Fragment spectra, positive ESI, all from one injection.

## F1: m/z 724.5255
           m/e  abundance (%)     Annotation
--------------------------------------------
       184.072            100
       337.274             48    C24H35N+•
       185.075             14
       339.289             12    C24H37N+•
       361.272             10    C23H37O3+
       390.272              8  C20H41NO4P+
       666.487              8
       585.521              8    C39H69O3+
       338.276              7
       542.488              7   C36H64NO2+
       186.075              5
       720.579              5
       681.473              5
       279.267              4     C19H35O+
Interpretation: Ion formula C41H75NO7P+; adduct and structure open. Likely class: Glycerophospholipids. Confidence 0.94. Eluted at 9.8 min.

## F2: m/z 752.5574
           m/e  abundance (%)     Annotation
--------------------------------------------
       184.072            100
       361.273             44    C26H35N+•
       146.980             23
       392.291             18
       389.307             16
       573.484             16    C37H65O4+
       613.553             14    C41H73O3+
       611.538             14
       551.502             13
       362.277             13
       185.075             12
       337.274             12    C24H35N+•
       363.289             12    C26H37N+•
       697.479             11
Interpretation: Ion formula C43H79NO7P+; adduct and structure open. Likely class: Glycerophospholipids. Confidence 0.99. Eluted at 9.8 min.

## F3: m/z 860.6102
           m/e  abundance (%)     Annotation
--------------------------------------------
       184.072            100
       185.074             13
       518.492             10
       856.701              9
       857.709              8
       262.248              8
        86.096              6      C5H12N+
       858.725              5
       387.287              4    C25H39O3+
       363.278              4
       843.601              4
       349.216              3
       519.498              3
       283.019              3
Interpretation: Fragments are those of a phosphatidylcholine. Mass fits PC 42:7, C50H86NO8P, as [M+H]+. Eluted at 10.0 min.

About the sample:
Organism: Homo sapiens
Instrument: maXis
Extract: ethyl acetate and methanol
Method: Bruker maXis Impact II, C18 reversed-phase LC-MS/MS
Clinical group: cystic fibrosis
Material: sputum
Study: Longitudinal CF Sputum Samples
